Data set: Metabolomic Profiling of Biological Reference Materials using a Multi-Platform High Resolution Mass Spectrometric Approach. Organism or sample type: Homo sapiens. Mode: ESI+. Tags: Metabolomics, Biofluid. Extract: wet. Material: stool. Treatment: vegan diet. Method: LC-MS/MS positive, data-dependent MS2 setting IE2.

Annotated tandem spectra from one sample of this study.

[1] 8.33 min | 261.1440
vs, >50% | 132.1018 [C6H14NO2+]; 86.0963 [C5H12N+]
s, 20-50% | 261.1452 [C11H21N2O5+ precursor]; 244.1176 [C11H18NO5+ (NH3 lost)]; 198.1123 [C10H16NO3+ (CH5NO2 lost)]
m, 5-20% | 84.0443 [C4H6NO+]; 130.0498 [C5H8NO3+]
w, <5% | 243.1326; 102.0549 [C4H8NO2+]; 215.1385; 142.0500 [C6H8NO3+]; 86.0598 [C4H8NO+]
Annotation: [M+H]+ of gamma-Glutamylleucine (C11H20N2O5); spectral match. CC(C)CC(NC(=O)CCC(N)C(=O)O)C(=O)O No standard was run, so an isomer is possible.

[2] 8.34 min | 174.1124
vs, >50% | 100.0756 [C5H10NO+ (C3H6O2 lost)]
m, 5-20% | 114.1277
w, <5% | 118.0865 [C5H12NO2+ (C3H4O lost)]; 146.0598; 139.1162; 156.1011 [C8H14NO2+ (H2O lost)]; 172.0445; 156.0637
Annotation: C8H16NO3+; most likely C8H15NO3 as [M+H]+. No structure assigned. Estimated probability 0.87.

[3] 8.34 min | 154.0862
vs, >50% | 154.0861 [C8H12NO2+ precursor]
s, 20-50% | 126.0914 [C7H12NO+ (CO lost)]
m, 5-20% | 136.0757 [C8H10NO+ (H2O lost)]; 82.0654 [C5H8N+ (C3H4O2 lost)]; 98.0964 [C6H12N+ (C2O2 lost)]; 124.0757 [C7H10NO+ (CH2O lost)]; 108.0806 [C7H10N+ (CH2O2 lost)]; 69.0699 [C5H9+ (C3H3NO2 lost)]; 95.0490 [C6H7O+ (C2H5NO lost)]; 55.0545 [C4H7+ (C4H5NO2 lost)]; 69.0334 [C4H5O+ (C4H7NO lost)]; 83.0854 [C6H11+ (C2HNO2 lost)]; 96.0807 [C6H10N+ (C2H2O2 lost)]; 81.0696 [C6H9+ (C2H3NO2 lost)]
w, <5% | 109.0647 [C7H9O+ (CH3NO lost)]; 113.0345; 112.0754 [C6H10NO+ (C2H2O lost)]; 112.9665; 109.9586; 86.0237 [C3H4NO2+ (C5H8 lost)]; 84.0809 [C5H10N+ (C3H2O2 lost)]; 108.0445 [C6H6NO+ (C2H6O lost)]; 94.0654 [C6H8N+ (C2H4O2 lost)]; 71.9407; 126.0548 [C6H8NO2+ (C2H4 lost)]; 93.0697 [C7H9+ (CH3NO2 lost)]; 92.0806; 97.0648 [C6H9O+ (C2H3NO lost)]
Annotation: The ion is C8H12NO2+. Estimated probability 0.98.

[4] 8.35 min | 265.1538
vs, >50% | 177.0544 [C10H9O3+ (C4H12N2 lost)]
s, 20-50% | 265.1565 [C14H21N2O3+ precursor]
m, 5-20% | 247.0708; 121.0647; 248.1276 [C14H18NO3+ (NH3 lost)]; 129.1022; 89.1072 [C4H13N2+]; 84.0807; 221.0555
w, <5% | 72.0807 [C4H10N+]; 145.0280 [C9H5O2+]; 130.0860; 147.1124; 91.0542; 115.0864 [C5H11N2O+]; 202.1224; 247.1432; 219.0809; 229.1332; 70.0652
Annotation: C14H20N2O3, [M+H]+: Feruloylputrescine or an isomer (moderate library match). COc1cc(C=CC(=O)NCCCCN)ccc1O

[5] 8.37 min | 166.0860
vs, >50% | 120.0806 [C8H10N+ (CH2O2 lost)]
s, 20-50% | 166.0858 [C9H12NO2+ precursor]
m, 5-20% | 138.0548 [C7H8NO2+ (C2H4 lost)]; 142.9669
w, <5% | 131.0488; 110.0599; 149.0598; 148.0748; 106.0647; 142.9772; 103.0541; 148.1112; 62.0786; 102.9474
Annotation: The ion is C9H12NO2+. Likely class: Carboxylic acids and derivatives. Possibly formed in the source. Estimated probability 1.00.

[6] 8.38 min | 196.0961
vs, >50% | 196.0961 [C10H14NO3+ precursor]
s, 20-50% | 137.0594 [C8H9O2+ (C2H5NO lost)]
m, 5-20% | 150.0909 [C9H12NO+ (CH2O2 lost)]; 168.1018 [C9H14NO2+ (CO lost)]; 178.0858 [C10H12NO2+ (H2O lost)]; 152.0705 [C8H10NO2+ (C2H4O lost)]; 150.0545 [C8H8NO2+ (C2H6O lost)]; 154.0860 [C8H12NO2+ (C2H2O lost)]; 113.9633; 131.9740; 178.0490
w, <5% | 55.0544 [C4H7+]; 168.0648 [C8H10NO3+ (C2H4 lost)]; 148.0757 [C9H10NO+ (CH4O2 lost)]; 101.0596 [C5H9O2+ (C5H5NO lost)]; 179.1255; 126.0910 [C7H12NO+ (C3H2O2 lost)]; 136.0752 [C8H10NO+ (C2H4O2 lost)]; 98.0600 [C5H8NO+ (C5H6O2 lost)]; 132.0802 [C9H10N+ (CH2O2 + H2O lost)]; 110.0599 [C6H8NO+ (C4H6O2 lost)]; 136.8562; 96.0439 [C5H6NO+]; 94.0654 [C6H8N+]; 70.0649 [C4H8N+]; 65.9778
Annotation: Tentative composition C10H14NO3+. Estimated probability 0.87.

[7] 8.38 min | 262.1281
vs, >50% | 220.1177 [C9H18NO5+ (C2H2O lost)]; 202.1070 [C9H16NO4+ (C2H4O2 lost)]
s, 20-50% | 133.1053; 132.1018 [C6H14NO2+]; 86.0963 [C5H12N+]; 156.1018 [C8H14NO2+]; 87.0996; 144.1020 [C7H14NO2+]; 184.0967 [C9H14NO3+ (C2H6O3 lost)]
m, 5-20% | 216.1230 [C10H18NO4+ (CH2O2 lost)]; 245.1212; 199.1152; 244.1191; 84.0443 [C4H6NO+]; 100.0755 [C5H10NO+]; 130.0498 [C5H8NO3+]; 101.0596 [C5H9O2+]; 221.0553; 174.1120 [C8H16NO3+ (C3H4O3 lost)]; 131.0535; 198.1305
w, <5% | 198.1120 [C10H16NO3+ (CH2O2 + H2O lost)]; 145.0488; 188.0708; 244.0606; 199.1319; 102.0549; 212.1038
Annotation: C11H20NO6+; most likely C11H19NO6 as [M+H]+. No structure assigned. Likely class: Carboxylic acids and derivatives. Estimated probability 0.99.
Ranked candidates for C11H19NO6 [M+H]+: CC(=O)OC(C)C(NC(C(=O)O)C(C)C)C(=O)O: 0.07; Leucinopine, CC(C)CC(NC(CCC(=O)O)C(=O)O)C(=O)O: 0.03; other: 0.90

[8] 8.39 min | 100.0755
vs, >50% | 100.0755 [C5H10NO+ precursor]
m, 5-20% | 56.0497 [C3H6N+ (C2H4O lost)]; 55.0545 [C4H7+ (CH3NO lost)]; 72.0807 [C4H10N+ (CO lost)]
w, <5% | 58.9979; 83.0854; 77.0082; 82.0649 [C5H8N+ (H2O lost)]; 59.0493 [C3H7O+ (C2H3N lost)]; 97.0093; 98.0071; 89.0018; 88.0042; 82.0136; 72.0444 [C3H6NO+ (C2H4 lost)]; 56.9650; 58.0654 [C3H8N+ (C2H2O lost)]; 58.9611; 72.0526; 83.0488 [C5H7O+ (NH3 lost)]; 70.0649 [C4H8N+ (CH2O lost)]; 73.0372; 75.0625
Annotation: The ion is C5H10NO+. Estimated probability 1.00.
